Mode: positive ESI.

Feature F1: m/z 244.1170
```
57.0700=8 [C4H9+ (C7H9NO5 lost)]
70.0650=7 [C4H8N+ (C7H10O5 lost)]
81.0696=7 [C6H9+ (C5H9NO5 lost)]
87.0439=15 [C4H7O2+ (C7H11NO3 lost)]
100.0754=36 [C5H10NO+ (C6H8O4 lost)]
102.0911=12 [C5H12NO+ (C6H6O4 lost)]
104.0703=13 [C4H10NO2+ (C7H8O3 lost)]
112.0753=15 [C6H10NO+ (C5H8O4 lost)]
123.1165=10 [C9H15+ (C2H3NO5 lost)]
127.0498=12
143.0942=8
144.1015=44 [C7H14NO2+ (C4H4O3 lost)]
151.0723=27
154.0858=26 [C8H12NO2+ (C3H6O3 lost)]
165.0883=11
181.0975=7
193.1378=12
195.0978=7
196.0963=8 [C10H14NO3+ (CH4O2 lost)]
208.0963=35 [C11H14NO3+ (2 H2O lost)]
226.1065=19 [C11H16NO4+ (H2O lost)]
244.1173=100 [precursor]
```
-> Ion formula C11H18NO5+; adduct and structure open. Another ion of the same compound would help confirm this. Confidence 0.93. RT 0.5 min.

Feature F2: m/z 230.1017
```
67.0542=63 [C5H7+ (C5H9NO5 lost)]
70.0650=43 [C4H8N+ (C6H8O5 lost)]
81.0697=38 [C6H9+ (C4H7NO5 lost)]
86.0598=33 [C4H8NO+ (C6H8O4 lost)]
86.0962=77 [C5H12N+ (C5H4O5 lost)]
95.0852=27 [C7H11+ (C3H5NO5 lost)]
109.1009=88 [C8H13+ (C2H3NO5 lost)]
116.0703=100 [C5H10NO2+ (C5H6O3 lost)]
125.0594=51 [C7H9O2+ (C3H7NO3 lost)]
130.0859=34 [C6H12NO2+ (C4H4O3 lost)]
151.0729=63
151.0863=31
153.0542=39 [C8H9O3+ (C2H7NO2 lost)]
163.0743=36
170.0805=42 [C8H12NO3+ (C2H4O2 lost)]
173.1172=31
181.0850=31
185.0917=86
189.1022=45
195.0645=37 [C10H11O4+ (H2O + NH3 lost)]
212.0536=27
212.0900=26
```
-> Ion formula C10H16NO5+; adduct and structure open. Confidence 0.99. RT 0.5 min.

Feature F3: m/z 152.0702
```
67.0541=4 [C5H7+ (C3H3NO2 lost)]
79.0540=7 [C6H7+ (C2H3NO2 lost)]
81.0697=5 [C6H9+ (C2HNO2 lost)]
83.0489=4 [C5H7O+ (C3H3NO lost)]
93.0696=4 [C7H9+ (CHNO2 lost)]
105.0696=5
107.0488=6 [C7H7O+ (CH3NO lost)]
107.0852=9
109.0043=5
110.0597=100 [C6H8NO+ (C2H2O lost)]
111.0437=10 [C6H7O2+ (C2H3N lost)]
111.9680=5
125.0593=5 [C7H9O2+ (HCN lost)]
135.0437=7 [C8H7O2+ (NH3 lost)]
152.0691=11 [precursor]
```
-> Ion formula C8H10NO2+; adduct and structure open. Confidence 1.00. RT 0.5 min.

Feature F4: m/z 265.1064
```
67.0542=9 [C5H7+ (C9H10O5 lost)]
69.0698=13 [C5H9+ (C9H8O5 lost)]
81.0697=16 [C6H9+ (C8H8O5 lost)]
83.0489=15 [C5H7O+ (C9H10O4 lost)]
93.0698=9 [C7H9+ (C7H8O5 lost)]
95.0853=19 [C7H11+ (C7H6O5 lost)]
97.1009=9 [C7H13+ (C7H4O5 lost)]
109.1007=14 [C8H13+ (C6H4O5 lost)]
120.0567=10 [C8H8O+•]
121.1007=9
135.1168=8 [C10H15+ (C4H2O5 lost)]
139.0387=48 [C7H7O3+ (C7H10O2 lost)]
156.9817=9
167.0697=10 [C9H11O3+ (C5H6O2 lost)]
168.0776=100 [C9H12O3+•]
191.0694=16 [C11H11O3+ (C3H6O2 lost)]
200.9708=10
203.1062=42 [C13H15O2+ (CH2O3 lost)]
219.0648=26 [C12H11O4+ (C2H6O lost)]
247.0594=9
247.0952=19 [C14H15O4+ (H2O lost)]
265.1064=80 [precursor]
```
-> Ion formula C14H17O5+; adduct and structure open. Confidence 0.99. RT 0.5 min.

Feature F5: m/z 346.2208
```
62.0601=4 [C2H8NO+]
81.0697=11 [C6H9+]
84.0804=10 [C5H10N+]
102.0911=100 [C5H12NO+]
123.0436=6 [C7H7O2+]
123.1164=29 [C9H15+]
145.0493=5 [C6H9O4+]
189.0746=9 [C8H13O5+ (C9H19NO lost)]
206.1021=5 [C8H16NO5+ (C9H16O lost)]
246.1325=38 [C11H20NO5+ (C6H12O lost)]
283.0589=9
346.2212=76 [precursor]
```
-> Likely formula C17H31NO6 ([M+H]+, ion C17H32NO6+). Confidence 0.97. RT 0.6 min.
Chance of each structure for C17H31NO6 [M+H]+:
- CC1(C)CC(O)CC(C)(C)N1CCOC(=O)CCC(=O)OCCO (in silico): 0.16
- COC(=O)CC(OCCN1C(C)(C)CC(O)CC1(C)C)C(=O)OC: 0.03
- not listed: 0.81

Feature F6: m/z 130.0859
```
55.0544=10 [C4H7+ (C2H5NO2 lost)]
69.0333=7 [C4H5O+ (C2H7NO lost)]
69.0697=35 [C5H9+ (CH3NO2 lost)]
70.0650=11 [C4H8N+ (C2H4O2 lost)]
71.0490=23 [C4H7O+ (C2H5NO lost)]
74.0962=8 [C4H12N+ (C2O2 lost)]
83.0486=11 [C5H7O+ (CH5NO lost)]
84.0442=100 [C4H6NO+ (C2H6O lost)]
84.0806=29 [C5H10N+ (CH2O2 lost)]
85.0644=10 [C5H9O+ (CH3NO lost)]
86.0597=18 [C4H8NO+ (C2H4O lost)]
88.0754=12 [C4H10NO+ (C2H2O lost)]
91.0539=7
97.0074=47
98.0599=21 [C5H8NO+ (CH4O lost)]
103.0538=15
111.0437=9
112.0755=13 [C6H10NO+ (H2O lost)]
113.0591=10 [C6H9O2+ (NH3 lost)]
120.0233=18
125.9604=14
130.0857=55 [precursor]
```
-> Ion formula C6H12NO2+; adduct and structure open. Confidence 0.98. RT 0.6 min.

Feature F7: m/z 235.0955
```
109.0281=15 [C6H5O2+ (C7H10O2 lost)]
147.1163=5 [C11H15+ (C2O4 lost)]
157.1004=6 [C12H13+ (CH2O4 lost)]
159.1160=7
161.0956=20 [C11H13O+ (C2H2O3 lost)]
172.0963=7
174.0670=10 [C11H10O2+•]
175.0748=35 [C11H11O2+ (C2H4O2 lost)]
175.1108=9
179.1060=6 [C11H15O2+ (C2O2 lost)]
185.0118=8
185.0592=16 [C12H9O2+ (CH6O2 lost)]
189.0905=39 [C12H13O2+ (CH2O2 lost)]
189.1263=5
191.0697=34 [C11H11O3+ (C2H4O lost)]
193.0490=35 [C10H9O4+ (C3H6 lost)]
207.0647=16 [C11H11O4+ (C2H4 lost)]
217.0494=10
217.0852=100 [C13H13O3+ (H2O lost)]
218.0888=7
229.0013=7
235.0958=86 [precursor]
```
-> Likely formula C13H14O4 ([M+H]+, ion C13H15O4+). Confidence 0.81. RT 0.7 min.

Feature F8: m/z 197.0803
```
83.0124=11 [C4H3O2+ (C6H10O2 lost)]
97.0281=13 [C5H5O2+ (C5H8O2 lost)]
100.0390=11
110.0677=11
111.0800=16 [C7H11O+ (C3H2O3 lost)]
115.0386=19 [C5H7O3+ (C5H6O lost)]
125.0229=51 [C6H5O3+ (C4H8O lost)]
125.0593=31 [C7H9O2+ (C3H4O2 lost)]
128.9503=14
135.0800=15 [C9H11O+ (CH2O3 lost)]
137.0593=12 [C8H9O2+ (C2H4O2 lost)]
138.0627=28
139.0385=38 [C7H7O3+ (C3H6O lost)]
139.0748=24 [C8H11O2+ (C2H2O2 lost)]
142.0494=42
153.0905=100 [C9H13O2+ (CO2 lost)]
154.0939=15
156.1015=10
157.0490=28 [C7H9O4+ (C3H4 lost)]
163.0748=18
180.1012=26
181.0854=50
```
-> Ion formula C10H13O4+; adduct and structure open. Confidence 0.99. RT 0.7 min.

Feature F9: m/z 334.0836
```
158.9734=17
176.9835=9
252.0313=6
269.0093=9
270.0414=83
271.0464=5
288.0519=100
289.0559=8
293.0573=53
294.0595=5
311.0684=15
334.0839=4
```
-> No confident match or formula. RT 0.7 min.

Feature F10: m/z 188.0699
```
57.0700=6
67.0541=7 [C5H7+ (C6H3NO2 lost)]
81.0696=17
82.0729=6
83.0853=6
97.1009=10
109.0281=5 [C6H5O2+ (C5H5N lost)]
113.9633=16
118.0647=15 [C8H8N+ (C3H2O2 lost)]
121.1007=8
123.0802=7
123.1165=5
125.0958=9
131.9738=11
137.0593=24
144.0804=18 [C10H10N+ (CO2 lost)]
146.0596=100 [C9H8NO+ (C2H2O lost)]
147.0636=6
169.0967=7
169.1119=6
170.0595=7 [C11H8NO+ (H2O lost)]
188.0699=43 [precursor]
```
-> Ion formula C11H10NO2+; adduct and structure open. Confidence 1.00. RT 0.7 min.

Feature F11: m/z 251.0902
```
93.0696=15 [C7H9+ (C6H6O5 lost)]
95.0852=27 [C7H11+ (C6H4O5 lost)]
107.0851=20 [C8H11+ (C5H4O5 lost)]
109.1009=15
111.0800=19 [C7H11O+ (C6H4O4 lost)]
121.1007=17
123.0437=18 [C7H7O2+ (C6H8O3 lost)]
138.0535=16
139.0391=24 [C7H7O3+ (C6H8O2 lost)]
141.0542=27 [C7H9O3+ (C6H6O2 lost)]
152.0701=40
173.0586=23 [C11H9O2+ (C2H6O3 lost)]
177.0904=47 [C11H13O2+ (C2H2O3 lost)]
181.0850=19 [C10H13O3+ (C3H2O2 lost)]
189.0905=26 [C12H13O2+ (CH2O3 lost)]
191.0690=100 [C11H11O3+ (C2H4O2 lost)]
205.0854=77 [C12H13O3+ (CH2O2 lost)]
208.1084=18
209.1167=25
233.0794=60 [C13H13O4+ (H2O lost)]
233.1167=22
251.0916=76 [precursor]
```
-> Ion formula C13H15O5+; adduct and structure open. Confidence 0.99. RT 0.7 min.
Chance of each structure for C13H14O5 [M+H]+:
- Citrinin, CC1=C2C(=COC(C)C2C)C(O)=C(C(=O)O)C1=O: 0.10
- not listed: 0.90

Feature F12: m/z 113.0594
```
57.0336=3 [C3H5O+ (C3H4O lost)]
67.0542=15 [C5H7+ (CH2O2 lost)]
68.0494=19
69.0334=62 [C4H5O+ (C2H4O lost)]
69.0698=4 [C5H9+ (CO2 lost)]
70.0286=10
71.0490=11 [C4H7O+ (C2H2O lost)]
72.9369=15
79.0540=5
85.0646=6 [C5H9O+ (CO lost)]
90.9474=10
95.0125=5
95.0489=10 [C6H7O+ (H2O lost)]
95.0851=3
96.0077=5
96.0805=9
108.9580=3
113.0593=100 [precursor]
```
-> Ion formula C6H9O2+; adduct and structure open. Confidence 1.00. RT 0.7 min.
Chance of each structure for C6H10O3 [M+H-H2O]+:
- (Hydroxyethyl)methacrylate, C=C(C)C(=O)OCCO: 0.14
- not listed: 0.86

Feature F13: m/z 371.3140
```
55.0544=11 [C4H7+]
57.0700=23 [C4H9+ from *CCCC]
71.0854=41 [C5H11+]
83.0491=6 [C5H7O+]
84.0347=4
88.9231=4
95.0853=4
97.1010=23
101.0597=100 [C5H9O2+]
102.0911=7
111.0439=68 [C6H7O2+]
123.0802=5
129.0544=88 [C6H9O3+]
147.0647=81 [C6H11O4+]
202.0388=10
220.0480=11
```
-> Putatively Di(2-ethylhexyl) adipate (C22H42O4, [M+H]+): CCCCC(CC)COC(=O)CCCCC(=O)OCC(CC)CCCC. Compound class: Lipids and lipid-like molecules / Fatty Acyls. RT 0.8 min.

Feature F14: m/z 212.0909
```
57.0700=100 [C4H9+ (C6H5NO4 lost)]
70.0650=18 [C4H8N+ (C6H6O4 lost)]
81.0697=11 [C6H9+ (C4H5NO4 lost)]
85.0645=14 [C5H9O+ (C5H5NO3 lost)]
105.0696=6 [C8H9+ (C2H5NO4 lost)]
109.0646=11 [C7H9O+ (C3H5NO3 lost)]
123.0437=9 [C7H7O2+ (C3H7NO2 lost)]
125.0593=10 [C7H9O2+ (C3H5NO2 lost)]
128.0338=12 [C5H6NO3+ (C5H8O lost)]
137.0594=54 [C8H9O2+ (C2H5NO2 lost)]
138.0630=8
140.0337=6 [C6H6NO3+ (C4H8O lost)]
151.0734=19
153.0542=12 [C8H9O3+ (C2H5NO lost)]
156.0649=7 [C7H10NO3+ (C3H4O lost)]
165.0538=6 [C9H9O3+ (CH5NO lost)]
167.0695=7 [C9H11O3+ (CH3NO lost)]
170.0807=41 [C8H12NO3+ (C2H2O lost)]
177.1021=7
194.0800=7 [C10H12NO3+ (H2O lost)]
195.0641=7 [C10H11O4+ (NH3 lost)]
212.0922=12 [precursor]
```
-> Ion formula C10H14NO4+; adduct and structure open. Confidence 0.99. RT 0.8 min.

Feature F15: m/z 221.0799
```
58.0653=10
69.0333=8 [C4H5O+ (C8H8O3 lost)]
90.9763=23
95.0852=6
111.0437=12 [C6H7O2+ (C6H6O2 lost)]
119.0488=10 [C8H7O+ (C4H6O3 lost)]
119.0848=5 [C9H11+ (C3H2O4 lost)]
120.0570=5 [C8H8O+•]
133.1008=5 [C10H13+ (C2O4 lost)]
147.0800=12 [C10H11O+ (C2H2O3 lost)]
161.0592=10 [C10H9O2+ (C2H4O2 lost)]
161.0952=7
163.0384=5 [C9H7O3+ (C3H6O lost)]
175.0748=44 [C11H11O2+ (CH2O2 lost)]
175.1109=7
178.1221=8
181.0853=27
193.0499=5 [C10H9O4+ (C2H4 lost)]
193.0856=10 [C11H13O3+ (CO lost)]
203.0694=24 [C12H11O3+ (H2O lost)]
203.1051=5
221.0793=100 [precursor]
```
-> Ion formula C12H13O4+; adduct and structure open. Confidence 1.00. RT 0.8 min.

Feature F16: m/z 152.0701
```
67.0542=4 [C5H7+ (C3H3NO2 lost)]
79.0540=6 [C6H7+ (C2H3NO2 lost)]
81.0697=4 [C6H9+ (C2HNO2 lost)]
93.0697=4 [C7H9+ (CHNO2 lost)]
105.0697=5
107.0488=4 [C7H7O+ (CH3NO lost)]
107.0853=10
110.0598=100 [C6H8NO+ (C2H2O lost)]
111.0438=9 [C6H7O2+ (C2H3N lost)]
111.9680=5
125.0593=5 [C7H9O2+ (HCN lost)]
135.0437=8 [C8H7O2+ (NH3 lost)]
152.0697=15 [precursor]
```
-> Ion formula C8H10NO2+; adduct and structure open. Confidence 1.00. RT 0.8 min.

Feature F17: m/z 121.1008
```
53.0387=6 [C4H5+ (C5H8 lost)]
55.0181=4
55.0544=8 [C4H7+ (C5H6 lost)]
65.0386=7 [C5H5+ (C4H8 lost)]
67.0541=8 [C5H7+ (C4H6 lost)]
79.0540=46 [C6H7+ (C3H6 lost)]
91.0540=31 [C7H7+ (C2H6 lost)]
93.0696=100 [C7H9+ (C2H4 lost)]
94.0649=15
94.0729=7
95.0489=15
103.0539=14
105.0334=4
105.0697=12 [C8H9+ (CH4 lost)]
121.1008=50
```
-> Ion formula C9H13+; adduct and structure open. Confidence 0.96. RT 0.9 min.

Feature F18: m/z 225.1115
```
81.0697=4 [C6H9+ (C6H8O4 lost)]
93.0696=5 [C7H9+ (C5H8O4 lost)]
95.0488=8 [C6H7O+ (C6H10O3 lost)]
109.1010=4 [C8H13+ (C4H4O4 lost)]
119.0853=7 [C9H11+ (C3H6O4 lost)]
123.0437=100 [C7H7O2+ (C5H10O2 lost)]
123.0798=4 [C8H11O+ (C4H6O3 lost)]
136.0753=16
137.0957=7 [C9H13O+ (C3H4O3 lost)]
147.0802=6 [C10H11O+ (C2H6O3 lost)]
165.0539=6 [C9H9O3+ (C3H8O lost)]
165.0905=18 [C10H13O2+ (C2H4O2 lost)]
181.0854=10 [C10H13O3+ (C2H4O lost)]
183.1011=32 [C10H15O3+ (C2H2O lost)]
184.1064=6
225.1080=9
```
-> Likely formula C12H16O4 ([M+H]+, ion C12H17O4+). Confidence 0.95. RT 0.9 min.

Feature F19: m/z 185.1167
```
57.0700=4 [C4H9+ (C6H8O3 lost)]
67.0542=27 [C5H7+ (C5H10O3 lost)]
79.0540=16 [C6H7+ (C4H10O3 lost)]
81.0697=100 [C6H9+ (C4H8O3 lost)]
82.0730=4
84.9595=5
93.0696=22 [C7H9+ (C3H8O3 lost)]
95.0852=8 [C7H11+ (C3H6O3 lost)]
97.0645=5 [C6H9O+ (C4H8O2 lost)]
111.0438=5 [C6H7O2+ (C4H10O lost)]
121.1008=97
122.1042=6
123.1164=32 [C9H15+ (CH2O3 lost)]
125.0593=13 [C7H9O2+ (C3H8O lost)]
131.0852=5 [C10H11+ (3 H2O lost)]
139.1114=10 [C9H15O+ (CH2O2 lost)]
149.0957=21 [C10H13O+ (2 H2O lost)]
167.1062=64 [C10H15O2+ (H2O lost)]
185.1172=75 [precursor]
```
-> Likely formula C10H16O3 ([M+H]+, ion C10H17O3+). Confidence 0.94. RT 0.9 min.

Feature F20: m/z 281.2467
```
55.0544=38 [C4H7+]
57.0700=35 [C4H9+]
67.0541=31 [C5H7+]
69.0698=100 [C5H9+]
71.0854=24 [C5H11+]
81.0697=62 [C6H9+]
83.0853=92 [C6H11+ (C12H22O2 lost)]
95.0853=73 [C7H11+ (C11H22O2 lost)]
97.1009=95 [C7H13+ (C11H20O2 lost)]
107.0851=27 [C8H11+ (C10H22O2 lost)]
109.1008=48 [C8H13+ (C10H20O2 lost)]
111.1166=44 [C8H15+ (C10H18O2 lost)]
119.0853=24 [C9H11+ (C9H22O2 lost)]
121.1009=31
133.1008=36 [C10H13+ (C8H20O2 lost)]
135.1163=25 [C10H15+ (C8H18O2 lost)]
147.1164=35 [C11H15+ (C7H18O2 lost)]
161.1319=29
175.1480=23
245.2253=52 [C18H29+ (2 H2O lost)]
258.0909=33
263.2361=34 [C18H31O+ (H2O lost)]
```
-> Ion formula C18H33O2+; adduct and structure open. Likely class: Fatty Acyls. Confidence 1.00. RT 1.0 min.

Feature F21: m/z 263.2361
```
67.0541=40 [C5H7+ (C13H24O lost)]
81.0696=71 [C6H9+ (C12H22O lost)]
93.0695=21 [C7H9+ (C11H22O lost)]
95.0852=74 [C7H11+ (C11H20O lost)]
107.0853=19 [C8H11+ (C10H20O lost)]
109.1008=59 [C8H13+ (C10H18O lost)]
119.0852=22 [C9H11+ (C9H20O lost)]
121.1008=24
123.1163=27 [C9H15+ (C9H16O lost)]
124.0389=20
133.1010=30 [C10H13+ (C8H18O lost)]
135.1165=22 [C10H15+ (C8H16O lost)]
147.1161=29 [C11H15+ (C7H16O lost)]
149.1322=19 [C11H17+ (C7H14O lost)]
161.1324=26 [C12H17+ (C6H14O lost)]
217.0493=48
217.0851=31
219.0648=26
240.0174=38
245.0794=37
245.2260=60 [C18H29+ (H2O lost)]
263.2363=100 [precursor]
```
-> Ion formula C18H31O+; adduct and structure open. Confidence 1.00. RT 1.0 min.

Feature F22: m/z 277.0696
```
67.0541=6 [C5H7+]
81.0697=10 [C6H9+ (C8H4O6 lost)]
93.0696=9 [C7H9+ (C7H4O6 lost)]
95.0855=7
107.0850=8
121.1007=7
147.1167=6
163.1475=11
175.0748=12 [C11H11O2+ (C3H2O4 lost)]
177.0907=10 [C11H13O2+ (C3O4 lost)]
203.0698=53 [C12H11O3+ (C2H2O3 lost)]
205.0853=16 [C12H13O3+ (C2O3 lost)]
217.0849=9
231.0645=100 [C13H11O4+ (CH2O2 lost)]
232.0678=7
233.0800=37 [C13H13O4+ (CO2 lost)]
235.1680=7
253.8804=8
258.0846=6
259.0593=68 [C14H11O5+ (H2O lost)]
260.0630=6
277.0699=17 [precursor]
```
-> Likely formula C14H12O6 ([M+H]+, ion C14H13O6+). Confidence 0.95. RT 1.0 min.

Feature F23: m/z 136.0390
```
53.0388=13 [C4H5+ (C3HNO2 lost)]
67.0542=3
79.0541=6
80.0493=15 [C5H6N+ (C2O2 lost)]
81.0333=5 [C5H5O+ (C2HNO lost)]
81.0696=9
91.0540=7
93.0696=3
94.0284=3 [C5H4NO+ (C2H2O lost)]
95.0488=3
107.0488=3
107.0853=3
108.0441=31 [C6H6NO+ (CO lost)]
109.0281=68 [C6H5O2+ (HCN lost)]
109.0645=7
119.0488=4
123.0309=3
126.0546=4
127.0386=32
136.0390=100 [precursor]
```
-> Ion formula C7H6NO2+; adduct and structure open. Confidence 0.98. RT 1.0 min.

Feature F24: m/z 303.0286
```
113.0594=47 [C6H9O2+ (C6H4Cl2N2O lost)]
118.0648=20 [C8H8N+ (C4H5Cl2NO3 lost)]
119.0489=6 [C8H7O+ (C4H6Cl2N2O2 lost)]
130.0647=18 [C9H8N+ (C3H5Cl2NO3 lost)]
134.0598=6 [C8H8NO+ (C4H5Cl2NO2 lost)]
143.0725=6
146.0596=22 [C9H8NO+ (C3H5Cl2NO2 lost)]
148.0751=5 [C9H10NO+ (C3H3Cl2NO2 lost)]
158.0596=26 [C10H8NO+ (C2H5Cl2NO2 lost)]
162.0782=12 [C9H10N2O+•]
163.0861=23 [C9H11N2O+ (C3H2Cl2O2 lost)]
173.0703=9 [C10H9N2O+ (C2H4Cl2O2 lost)]
175.0863=15 [C10H11N2O+ (C2H2Cl2O2 lost)]
176.0701=16 [C10H10NO2+ (C2H3Cl2NO lost)]
179.0251=4 [C10H8ClO+ (C2H5ClN2O2 lost)]
185.0706=6 [C11H9N2O+ (CH4Cl2O2 lost)]
206.0362=16 [C11H9ClNO+ (CH4ClNO2 lost)]
219.0312=21 [C11H8ClN2O+ (CH5ClO2 lost)]
255.0080=17 [C11H9Cl2N2O+ (CH4O2 lost)]
273.0184=100 [C11H11Cl2N2O2+ (CH2O lost)]
274.0217=7
285.0184=53 [C12H11Cl2N2O2+ (H2O lost)]
```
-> Likely formula C12H12Cl2N2O3 ([M+H]+, ion C12H13Cl2N2O3+). Confidence 0.92. RT 1.1 min.

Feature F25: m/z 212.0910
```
57.0700=100 [C4H9+ (C6H5NO4 lost)]
70.0650=15 [C4H8N+ (C6H6O4 lost)]
81.0697=12 [C6H9+ (C4H5NO4 lost)]
85.0645=17 [C5H9O+ (C5H5NO3 lost)]
105.0696=8 [C8H9+ (C2H5NO4 lost)]
109.0645=12 [C7H9O+ (C3H5NO3 lost)]
123.0437=9 [C7H7O2+ (C3H7NO2 lost)]
123.0803=5 [C8H11O+ (C2H3NO3 lost)]
125.0594=11 [C7H9O2+ (C3H5NO2 lost)]
128.0339=13 [C5H6NO3+ (C5H8O lost)]
137.0594=59 [C8H9O2+ (C2H5NO2 lost)]
138.0628=8
140.0338=7 [C6H6NO3+ (C4H8O lost)]
151.0732=26
152.0693=6 [C8H10NO2+ (C2H4O2 lost)]
153.0541=14 [C8H9O3+ (C2H5NO lost)]
156.0649=8 [C7H10NO3+ (C3H4O lost)]
167.0697=8 [C9H11O3+ (CH3NO lost)]
170.0806=46 [C8H12NO3+ (C2H2O lost)]
194.0800=7 [C10H12NO3+ (H2O lost)]
195.0643=10 [C10H11O4+ (NH3 lost)]
212.0938=11
```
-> Ion formula C10H14NO4+; adduct and structure open. Confidence 0.99. RT 1.1 min.

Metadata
Sample origin: Alternaria
Acquired on: Q Exactive
Preparation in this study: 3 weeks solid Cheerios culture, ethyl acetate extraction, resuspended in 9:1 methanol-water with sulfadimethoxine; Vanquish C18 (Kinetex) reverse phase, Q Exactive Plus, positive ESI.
Material: fungal culture extract
Time: 3 weeks
Extract: ethyl acetate
Method: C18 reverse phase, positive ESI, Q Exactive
Project: Chemical and Genetic Fungal Diversity
Keywords: LCMS, ALTERNARIA
Repository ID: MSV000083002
